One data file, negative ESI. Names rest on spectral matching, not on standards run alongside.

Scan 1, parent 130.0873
(58.0295 34) [C2H4NO-]
(88.0403 66) [C3H6NO2-]
(130.0875 100) [precursor]
Which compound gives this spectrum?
Ion C6H12NO2-, likely [M-H]- of C6H13NO2; structure open. Confidence 0.96.

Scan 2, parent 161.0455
(57.0342 59) [C3H5O-]
(59.0135 18) [C2H3O2-]
(74.0246 8)
(99.0452 100) [C5H7O2-]
(101.0245 34) [C4H5O3-]
(161.0459 37) [precursor]
Identity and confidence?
Ion formula C6H9O5-; adduct and structure open. Confidence 1.00.

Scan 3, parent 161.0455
(57.0343 53) [C3H5O-]
(59.0136 17) [C2H3O2-]
(74.0247 20)
(99.0453 100) [C5H7O2-]
(101.0246 34) [C4H5O3-]
(118.0511 17)
(161.0461 45) [precursor]
Annotation?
Ion formula C6H9O5-; adduct and structure open. Confidence 1.00.

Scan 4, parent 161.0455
(57.0342 30) [C3H5O-]
(71.0501 25) [C4H7O-]
(72.9930 48) [C2HO3-]
(99.0453 69) [C5H7O2-]
(101.0246 16) [C4H5O3-]
(161.0459 100) [precursor]
What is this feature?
Ion formula C6H9O5-; adduct and structure open. Confidence 1.00.

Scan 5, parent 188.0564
(59.0135 38) [C2H3O2-]
(84.0454 50) [C4H6NO-]
(98.0248 25)
(100.0405 61) [C4H6NO2-]
(102.0562 50) [C4H8NO2-]
(126.0562 56) [C6H8NO2-]
(128.0354 85) [C5H6NO3-]
(142.0510 44)
(144.0667 82) [C6H10NO3-]
(170.0461 31) [C7H8NO4-]
(188.0568 100) [precursor]
Annotation?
Level 3: C7H11NO5 | [M-H]- | N-acetyl-dl-glutamic acid or isomer | CC(=O)NC(CCC(=O)O)C(=O)O.

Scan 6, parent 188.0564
(72.0454 18) [C3H6NO-]
(84.0455 67) [C4H6NO-]
(87.0088 20) [C3H3O3-]
(100.0406 100) [C4H6NO2-]
(126.0562 71) [C6H8NO2-]
(142.0875 18)
(144.0307 19) [C5H6NO4-]
(144.0668 50) [C6H10NO3-]
(188.0572 21) [precursor]
What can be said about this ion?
Ion formula C7H10NO5-; adduct and structure open. Confidence 1.00.

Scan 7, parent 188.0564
(84.0454 40) [C4H6NO-]
(98.0249 40) [C4H4NO2-]
(102.0562 36) [C4H8NO2-]
(114.0562 34) [C5H8NO2-]
(128.0355 53) [C5H6NO3-]
(142.0511 82) [C6H8NO3-]
(144.0668 69) [C6H10NO3-]
(188.0567 100) [precursor]
Identity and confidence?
Ion formula C7H10NO5-; adduct and structure open. Class: Carboxylic acids and derivatives. Confidence 1.00.

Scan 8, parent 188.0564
(100.0406 100) [C4H6NO2-]
(126.0563 66) [C6H8NO2-]
(144.0668 45) [C6H10NO3-]
What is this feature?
Ion formula C7H10NO5-; adduct and structure open. Confidence 1.00.

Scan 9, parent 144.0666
(58.0295 58) [C2H4NO-]
(100.0769 40) [C5H10NO-]
(102.0562 100) [C4H8NO2-]
(144.0664 40) [precursor]
Identity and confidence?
Ion formula C6H10NO3-; adduct and structure open. Class: Carboxylic acids and derivatives. May be an in-source fragment. Confidence 1.00.

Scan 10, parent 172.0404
(74.0247 3)
(128.0508 100) [C9H6N-]
(172.0408 22) [precursor]
What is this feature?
Ion C10H6NO2-, likely [M-H]- of C10H7NO2; structure open. Confidence 0.99.
Chance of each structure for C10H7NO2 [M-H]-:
  4-quinolinecarboxylic acid, O=C(O)c1ccnc2ccccc12: 0.17
  2-quinolinecarboxylic acid, O=C(O)c1ccc2ccccc2n1: 0.06
  Quinoline-3-carboxylic acid, O=C(O)c1cnc2ccccc2c1: 0.04
  not listed: 0.73

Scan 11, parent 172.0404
(84.0456 7)
(128.0508 100) [C9H6N-]
(128.0715 7)
(172.0407 26) [precursor]
What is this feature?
Ion C10H6NO2-, likely [M-H]- of C10H7NO2; structure open. Confidence 0.99.
Chance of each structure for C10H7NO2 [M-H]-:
  4-quinolinecarboxylic acid, O=C(O)c1ccnc2ccccc12: 0.14
  2-quinolinecarboxylic acid, O=C(O)c1ccc2ccccc2n1: 0.05
  Quinoline-3-carboxylic acid, O=C(O)c1cnc2ccccc2c1: 0.04
  not listed: 0.77

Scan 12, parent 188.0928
(100.0404 100) [C4H6NO2-]
(126.0560 66) [C6H8NO2-]
(144.0302 21) [C5H6NO4-]
(144.0664 45) [C6H10NO3-]
(188.0926 40) [precursor]
Which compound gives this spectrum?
Ion C8H14NO4-, likely [M-H]- of C8H15NO4; structure open. Confidence 0.94.

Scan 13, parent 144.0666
(58.0295 78) [C2H4NO-]
(100.0768 41) [C5H10NO-]
(102.0562 100) [C4H8NO2-]
(144.0664 38) [precursor]
Identity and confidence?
Ion formula C6H10NO3-; adduct and structure open. May be an in-source fragment. Confidence 1.00.

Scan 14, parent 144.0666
(58.0295 87) [C2H4NO-]
(100.0770 45) [C5H10NO-]
(102.0562 100) [C4H8NO2-]
(144.0664 25) [precursor]
Best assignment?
Ion formula C6H10NO3-; adduct and structure open. May be an in-source fragment. Confidence 1.00.

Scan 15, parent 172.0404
(84.0453 8)
(128.0507 100) [C9H6N-]
(172.0407 28) [precursor]
Identity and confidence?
Ion C10H6NO2-, likely [M-H]- of C10H7NO2; structure open. Confidence 0.99.
Chance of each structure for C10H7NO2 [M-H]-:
  4-quinolinecarboxylic acid, O=C(O)c1ccnc2ccccc12: 0.14
  2-quinolinecarboxylic acid, O=C(O)c1ccc2ccccc2n1: 0.05
  Quinoline-3-carboxylic acid, O=C(O)c1cnc2ccccc2c1: 0.04
  not listed: 0.77

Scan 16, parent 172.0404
(128.0507 100) [C9H6N-]
(172.0405 20) [precursor]
Best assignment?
Ion C10H6NO2-, likely [M-H]- of C10H7NO2; structure open. Confidence 0.99.
Chance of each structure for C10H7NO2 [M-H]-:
  4-quinolinecarboxylic acid, O=C(O)c1ccnc2ccccc12: 0.17
  2-quinolinecarboxylic acid, O=C(O)c1ccc2ccccc2n1: 0.06
  Quinoline-3-carboxylic acid, O=C(O)c1cnc2ccccc2c1: 0.04
  not listed: 0.73

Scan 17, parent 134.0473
(72.0170 12)
(92.0255 6) [C4H2N3-]
(107.0364 27) [C4H3N4-]
(116.0072 18)
(134.0473 100) [precursor]
Which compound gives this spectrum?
Ion formula C5H4N5-; adduct and structure open. May be an in-source fragment. Confidence 1.00.

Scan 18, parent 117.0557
(73.0294 12) [C3H5O2-]
(87.0451 100) [C4H7O2-]
(117.0558 16) [precursor]
Best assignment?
Ion formula C5H9O3-; adduct and structure open. Confidence 0.99.

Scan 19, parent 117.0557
(71.0500 73) [C4H7O-]
(73.0293 92) [C3H5O2-]
(117.0557 100) [precursor]
What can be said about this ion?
Ion formula C5H9O3-; adduct and structure open. Confidence 1.00.

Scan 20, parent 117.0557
(71.0500 77) [C4H7O-]
(73.0293 41) [C3H5O2-]
(117.0557 100) [precursor]
What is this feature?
Ion formula C5H9O3-; adduct and structure open. Confidence 1.00.

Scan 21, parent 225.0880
(82.0298 14) [C4H4NO-]
(165.0671 13) [C8H9N2O2-]
(181.0984 66) [C9H13N2O2-]
(225.0883 100) [precursor]
Identity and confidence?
Ion formula C10H13N2O4-; adduct and structure open. Confidence 1.00.

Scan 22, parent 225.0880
(82.0298 13) [C4H4NO-]
(165.0670 12) [C8H9N2O2-]
(181.0984 62) [C9H13N2O2-]
(225.0883 100) [precursor]
What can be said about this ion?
Ion formula C10H13N2O4-; adduct and structure open. Confidence 1.00.
